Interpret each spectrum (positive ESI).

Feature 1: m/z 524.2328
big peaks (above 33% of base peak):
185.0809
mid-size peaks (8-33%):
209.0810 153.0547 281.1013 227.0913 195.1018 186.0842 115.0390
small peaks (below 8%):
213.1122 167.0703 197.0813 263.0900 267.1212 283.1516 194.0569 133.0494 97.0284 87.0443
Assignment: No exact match. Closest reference: Kelampayoside A, COc1cc(OC2OC(COC3OCC(O)(CO)C3O)C(O)C(O)C2O)cc(OC)c1OC ([M+NH4]+ 496.2025), shifted by +28.0313 (+C2H4). So [M+NH4]+ of C22H34O13. Treat the relationship as a lead only. RT 102 s.
Fragment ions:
87.0443 = C4H7O2+
97.0284 = C5H5O2+
115.0390 = C5H7O3+
133.0494 = C5H9O4+
153.0547 = C8H9O3+
167.0703 = C9H11O3+
185.0809 = C9H13O4+
195.1018 = C11H15O3+
197.0813 = C10H13O4+
209.0810 = C11H13O4+
213.1122 = C11H17O4+
227.0913 = C11H15O5+
263.0900 = C14H15O5+
281.1013 = C14H17O6+

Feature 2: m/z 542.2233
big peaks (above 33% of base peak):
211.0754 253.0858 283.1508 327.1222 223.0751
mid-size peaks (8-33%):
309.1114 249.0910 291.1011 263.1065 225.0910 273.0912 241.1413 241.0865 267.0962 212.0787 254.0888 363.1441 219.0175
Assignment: C25H36NO12+; most likely C25H32O12 as [M+NH4]+. No structure assigned. RT 107 s.
Fragment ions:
211.0754 = C14H11O2+
223.0751 = C15H11O2+
225.0910 = C15H13O2+
241.0865 = C15H13O3+
249.0910 = C17H13O2+
253.0858 = C16H13O3+
263.1065 = C18H15O2+
273.0912 = C19H13O2+
291.1011 = C19H15O3+
363.1441 = C19H23O7+

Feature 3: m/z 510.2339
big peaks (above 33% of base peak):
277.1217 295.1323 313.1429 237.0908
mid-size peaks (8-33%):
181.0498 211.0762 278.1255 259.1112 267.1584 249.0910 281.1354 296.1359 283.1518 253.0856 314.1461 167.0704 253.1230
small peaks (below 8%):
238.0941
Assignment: C25H36NO10+; most likely C25H32O10 as [M+NH4]+. No structure assigned. RT 116 s.
Fragment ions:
167.0704 = C9H11O3+
181.0498 = C9H9O4+
211.0762 = C14H11O2+
237.0908 = C16H13O2+
249.0910 = C17H13O2+
253.0856 = C16H13O3+
253.1230 = C17H17O2+
259.1112 = C19H15O+
267.1584 = C15H23O4+
277.1217 = C19H17O2+
313.1429 = C19H21O4+

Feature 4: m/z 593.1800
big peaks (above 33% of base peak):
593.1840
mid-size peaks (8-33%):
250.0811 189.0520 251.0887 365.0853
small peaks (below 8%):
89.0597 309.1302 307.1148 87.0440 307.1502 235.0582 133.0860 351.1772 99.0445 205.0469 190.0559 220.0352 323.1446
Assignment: C26H34NaO14+; most likely C26H34O14 as [M+Na]+. No structure assigned. Class: Tannins. RT 118 s.
Fragment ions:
87.0440 = C4H7O2+
89.0597 = C4H9O2+
99.0445 = C5H7O2+
133.0860 = C6H13O3+
189.0520 = C9H10NaO3+
205.0469 = C9H10NaO4+
235.0582 = C10H12NaO5+
250.0811 = C11H15NaO5+•
251.0887 = C11H16NaO5+
307.1148 = C14H20NaO6+
309.1302 = C14H22NaO6+
351.1772 = C17H28NaO6+
593.1840 = C26H34NaO14+ (precursor)
Structure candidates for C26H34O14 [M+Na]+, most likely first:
19% COc1cc(C(=O)OCC2OC(Oc3c(OC)cc(CC(O)CO)cc3OC)C(O)C(O)C2O)cc(OC)c1O (in silico)
81% not listed

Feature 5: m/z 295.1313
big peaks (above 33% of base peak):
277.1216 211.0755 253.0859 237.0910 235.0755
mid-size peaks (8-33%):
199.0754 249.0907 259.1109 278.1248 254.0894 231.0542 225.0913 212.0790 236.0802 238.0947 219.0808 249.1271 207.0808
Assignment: C19H19O3+; most likely C19H18O3 as [M+H]+. No structure assigned. RT 122 s.
Fragment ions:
199.0754 = C13H11O2+ loss of C6H8O
207.0808 = C15H11O+ loss of C4H8O2
211.0755 = C14H11O2+ loss of C5H8O
219.0808 = C16H11O+ loss of C3H8O2
225.0913 = C15H13O2+ loss of C4H6O
235.0755 = C16H11O2+ loss of C3H8O
237.0910 = C16H13O2+ loss of C3H6O
249.0907 = C17H13O2+ loss of C2H6O
249.1271 = C18H17O+ loss of CH2O2
253.0859 = C16H13O3+ loss of C3H6
259.1109 = C19H15O+ loss of 2 H2O
277.1216 = C19H17O2+ loss of H2O
Structure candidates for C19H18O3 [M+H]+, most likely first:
7% O=C1C=CCCc2ccc(O)c(c2)-c2cc(ccc2O)CC1
7% O=C1C=CCCCc2ccc(O)c(c2)-c2cc(ccc2O)C1
4% O=C1C=CCc2ccc(O)c(c2)-c2cc(ccc2O)CCC1
82% not listed

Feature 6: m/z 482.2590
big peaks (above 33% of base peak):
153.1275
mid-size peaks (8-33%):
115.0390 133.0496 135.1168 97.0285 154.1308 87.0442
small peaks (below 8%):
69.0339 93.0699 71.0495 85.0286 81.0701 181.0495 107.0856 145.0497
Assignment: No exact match. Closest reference: a known compound, CC(O)C=CC1C(C)CC(OC2OC(COC3OCC(O)(CO)C3O)C(O)C(O)C2O)CC1(C)C ([M+NH4]+ 524.3065), shifted by -42.0470 (-C3H6). Formula C21H36O11, [M+NH4]+. The link is tentative. RT 129 s.
Fragment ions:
69.0339 = C4H5O+
81.0701 = C6H9+
85.0286 = C4H5O2+
87.0442 = C4H7O2+
93.0699 = C7H9+
97.0285 = C5H5O2+
107.0856 = C8H11+
115.0390 = C5H7O3+
133.0496 = C5H9O4+
135.1168 = C10H15+
145.0497 = C6H9O4+
153.1275 = C10H17O+

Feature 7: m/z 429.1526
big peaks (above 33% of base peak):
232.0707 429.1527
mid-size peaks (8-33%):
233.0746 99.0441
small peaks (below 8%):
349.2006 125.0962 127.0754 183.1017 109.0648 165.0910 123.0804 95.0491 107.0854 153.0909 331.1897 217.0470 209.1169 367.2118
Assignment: C21H26NaO8+; most likely C21H26O8 as [M+Na]+. No structure assigned. RT 144 s.
Fragment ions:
95.0491 = C6H7O+
99.0441 = C5H7O2+
107.0854 = C8H11+
109.0648 = C7H9O+
123.0804 = C8H11O+
125.0962 = C8H13O+
127.0754 = C7H11O2+
153.0909 = C9H13O2+
165.0910 = C10H13O2+
183.1017 = C10H15O3+
209.1169 = C12H17O3+
217.0470 = C10H10NaO4+
232.0707 = C11H13NaO4+•
429.1527 = C21H26NaO8+ (precursor)
Structure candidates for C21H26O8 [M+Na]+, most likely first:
15% COc1cc(C(O)C(CO)Oc2c(OC)cc(C=CCO)cc2OC)ccc1O
85% not listed

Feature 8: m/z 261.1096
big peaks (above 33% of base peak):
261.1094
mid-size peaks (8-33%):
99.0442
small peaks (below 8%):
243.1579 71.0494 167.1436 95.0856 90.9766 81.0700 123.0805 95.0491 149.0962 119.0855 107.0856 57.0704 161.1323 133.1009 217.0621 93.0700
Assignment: Composition C13H18NaO4+; not identified further. This ion alone may not settle the call. RT 183 s.
Fragment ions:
57.0704 = C4H9+
71.0494 = C4H7O+
81.0700 = C6H9+
93.0700 = C7H9+
95.0491 = C6H7O+
95.0856 = C7H11+
99.0442 = C5H7O2+
107.0856 = C8H11+
119.0855 = C9H11+
123.0805 = C8H11O+
133.1009 = C10H13+
149.0962 = C10H13O+
261.1094 = C13H18NaO4+ (precursor)

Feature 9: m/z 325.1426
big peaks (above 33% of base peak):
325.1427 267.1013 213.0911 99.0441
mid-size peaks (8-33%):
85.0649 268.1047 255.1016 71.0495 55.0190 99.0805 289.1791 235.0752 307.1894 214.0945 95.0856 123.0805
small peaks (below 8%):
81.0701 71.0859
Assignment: C20H21O4+; most likely C20H20O4 as [M+H]+. No structure assigned. RT 198 s.
Fragment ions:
55.0190 = C3H3O+
71.0495 = C4H7O+
71.0859 = C5H11+
81.0701 = C6H9+
85.0649 = C5H9O+
95.0856 = C7H11+
99.0441 = C5H7O2+
99.0805 = C6H11O+
123.0805 = C8H11O+
213.0911 = C14H13O2+
235.0752 = C16H11O2+ loss of C4H10O2
255.1016 = C16H15O3+ loss of C4H6O
267.1013 = C17H15O3+ loss of C3H6O
325.1427 = C20H21O4+ (precursor)

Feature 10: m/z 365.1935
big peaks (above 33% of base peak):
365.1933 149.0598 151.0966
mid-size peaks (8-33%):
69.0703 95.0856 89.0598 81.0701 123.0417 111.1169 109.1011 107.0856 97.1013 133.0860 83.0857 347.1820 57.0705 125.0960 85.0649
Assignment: Composition C18H30NaO6+; not identified further. This ion alone may not settle the call. RT 205 s.
Fragment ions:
57.0705 = C4H9+
69.0703 = C5H9+
81.0701 = C6H9+
83.0857 = C6H11+
85.0649 = C5H9O+
89.0598 = C4H9O2+
95.0856 = C7H11+
97.1013 = C7H13+
107.0856 = C8H11+
109.1011 = C8H13+
111.1169 = C8H15+
123.0417 = C5H8NaO2+
125.0960 = C8H13O+
133.0860 = C6H13O3+
149.0598 = C9H9O2+
151.0966 = C6H15O4+
347.1820 = C18H28NaO5+ loss of H2O
365.1933 = C18H30NaO6+ (precursor)

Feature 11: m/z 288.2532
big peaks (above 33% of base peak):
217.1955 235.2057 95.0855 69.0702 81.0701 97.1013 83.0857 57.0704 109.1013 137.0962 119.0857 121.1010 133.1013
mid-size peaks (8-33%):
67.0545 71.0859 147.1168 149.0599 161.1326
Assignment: C16H34NO3+; most likely C16H30O3 as [M+NH4]+. No structure assigned. RT 237 s.
Fragment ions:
57.0704 = C4H9+
67.0545 = C5H7+
69.0702 = C5H9+
71.0859 = C5H11+
81.0701 = C6H9+
83.0857 = C6H11+
95.0855 = C7H11+
97.1013 = C7H13+
109.1013 = C8H13+
119.0857 = C9H11+
121.1010 = C9H13+
133.1013 = C10H13+
137.0962 = C9H13O+
147.1168 = C11H15+
217.1955 = C16H25+ loss of H9NO3
235.2057 = C16H27O+ loss of 2 H2O + NH3

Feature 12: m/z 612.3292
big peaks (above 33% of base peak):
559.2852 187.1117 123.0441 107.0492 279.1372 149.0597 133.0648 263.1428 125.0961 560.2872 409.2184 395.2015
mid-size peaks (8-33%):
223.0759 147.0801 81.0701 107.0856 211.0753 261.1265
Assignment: C38H46NO6+; most likely C38H42O6 as [M+NH4]+. No structure assigned. RT 239 s.
Fragment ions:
81.0701 = C6H9+
107.0492 = C7H7O+
107.0856 = C8H11+
123.0441 = C7H7O2+
125.0961 = C8H13O+
133.0648 = C9H9O+
147.0801 = C10H11O+
149.0597 = C9H9O2+
187.1117 = C13H15O+
211.0753 = C14H11O2+
223.0759 = C15H11O2+
261.1265 = C19H17O+
263.1428 = C19H19O+
279.1372 = C19H19O2+
395.2015 = C28H27O2+
409.2184 = C29H29O2+
559.2852 = C38H39O4+ loss of 2 H2O + NH3

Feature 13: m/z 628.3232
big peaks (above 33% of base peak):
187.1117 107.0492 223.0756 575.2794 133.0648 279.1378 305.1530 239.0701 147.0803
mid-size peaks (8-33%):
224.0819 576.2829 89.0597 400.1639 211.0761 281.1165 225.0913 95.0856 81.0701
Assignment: C38H46NO7+; most likely C38H42O7 as [M+NH4]+. No structure assigned. RT 239 s.
Fragment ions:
81.0701 = C6H9+
95.0856 = C7H11+
107.0492 = C7H7O+
133.0648 = C9H9O+
147.0803 = C10H11O+
187.1117 = C13H15O+
211.0761 = C14H11O2+
223.0756 = C15H11O2+
225.0913 = C15H13O2+
239.0701 = C15H11O3+
279.1378 = C19H19O2+
281.1165 = C18H17O3+
305.1530 = C21H21O2+
575.2794 = C38H39O5+ loss of 2 H2O + NH3
Structure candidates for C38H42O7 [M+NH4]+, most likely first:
11% Oc1ccc(C=CC(C(O)CCCc2ccc(O)cc2)C2C(O)CC(CCc3ccc(O)cc3)OC2c2ccc(O)cc2)cc1
89% not listed

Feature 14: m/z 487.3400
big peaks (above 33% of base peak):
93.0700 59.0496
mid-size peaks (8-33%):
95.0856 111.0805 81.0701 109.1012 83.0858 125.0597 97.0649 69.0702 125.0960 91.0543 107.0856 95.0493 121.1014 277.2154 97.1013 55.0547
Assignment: Composition C30H47O5+; not identified further. RT 244 s.
Fragment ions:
55.0547 = C4H7+
59.0496 = C3H7O+
69.0702 = C5H9+
81.0701 = C6H9+
83.0858 = C6H11+
91.0543 = C7H7+
93.0700 = C7H9+
95.0493 = C6H7O+
95.0856 = C7H11+
97.0649 = C6H9O+
97.1013 = C7H13+
107.0856 = C8H11+
109.1012 = C8H13+
111.0805 = C7H11O+
121.1014 = C9H13+
125.0597 = C7H9O2+
125.0960 = C8H13O+
277.2154 = C18H29O2+

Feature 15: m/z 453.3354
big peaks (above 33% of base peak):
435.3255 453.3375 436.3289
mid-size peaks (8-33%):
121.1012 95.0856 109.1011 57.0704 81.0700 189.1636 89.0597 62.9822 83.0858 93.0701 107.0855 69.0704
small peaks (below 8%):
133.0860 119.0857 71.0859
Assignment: Composition C30H45O3+; not identified further. RT 324 s.
Fragment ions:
57.0704 = C4H9+
69.0704 = C5H9+
71.0859 = C5H11+
81.0700 = C6H9+
83.0858 = C6H11+
93.0701 = C7H9+
95.0856 = C7H11+
107.0855 = C8H11+
109.1011 = C8H13+
119.0857 = C9H11+
121.1012 = C9H13+
189.1636 = C14H21+
435.3255 = C30H43O2+ loss of H2O
453.3375 = C30H45O3+ (precursor)

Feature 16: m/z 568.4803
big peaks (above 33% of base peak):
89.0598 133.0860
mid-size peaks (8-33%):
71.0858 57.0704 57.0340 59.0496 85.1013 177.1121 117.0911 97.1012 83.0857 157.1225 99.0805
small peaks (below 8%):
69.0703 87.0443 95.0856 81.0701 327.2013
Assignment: C30H66NO8+; most likely C30H62O8 as [M+NH4]+. No structure assigned. RT 330 s.
Fragment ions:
57.0340 = C3H5O+
57.0704 = C4H9+
59.0496 = C3H7O+
69.0703 = C5H9+
71.0858 = C5H11+
81.0701 = C6H9+
83.0857 = C6H11+
85.1013 = C6H13+
87.0443 = C4H7O2+
95.0856 = C7H11+
97.1012 = C7H13+
99.0805 = C6H11O+
117.0911 = C6H13O2+
157.1225 = C9H17O2+
327.2013 = C14H31O8+
Structure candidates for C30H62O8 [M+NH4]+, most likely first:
5% CCCCCCCCCCCCCCCCOCCOCCOCCOCCOCCOCCOCCO
5% CCCCCCCCCCCCCCCCOCC(COCCOCCOCCOCCOCCO)OC (in silico)
4% CCCCCCCCCCCCCCOCC(C)OCC(C)OCCOCCOCCOCCOCCO
86% not listed

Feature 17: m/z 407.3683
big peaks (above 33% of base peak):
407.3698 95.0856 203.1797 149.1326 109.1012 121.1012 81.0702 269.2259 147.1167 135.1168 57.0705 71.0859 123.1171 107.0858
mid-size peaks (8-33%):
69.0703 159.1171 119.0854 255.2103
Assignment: Composition C30H47+; not identified further. RT 343 s.
Fragment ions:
57.0705 = C4H9+
69.0703 = C5H9+
71.0859 = C5H11+
81.0702 = C6H9+
95.0856 = C7H11+
107.0858 = C8H11+
109.1012 = C8H13+
119.0854 = C9H11+
121.1012 = C9H13+
123.1171 = C9H15+
135.1168 = C10H15+
147.1167 = C11H15+
149.1326 = C11H17+
159.1171 = C12H15+
203.1797 = C15H23+
255.2103 = C19H27+
269.2259 = C20H29+
407.3698 = C30H47+ (precursor)

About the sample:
Organism or sample type: Homo sapiens
Mass spectrometer: Q Exactive
Method: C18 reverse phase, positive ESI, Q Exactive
Time: day 5
Material: arm skin swab
Extract: ethanol-water (9:1)
Accession: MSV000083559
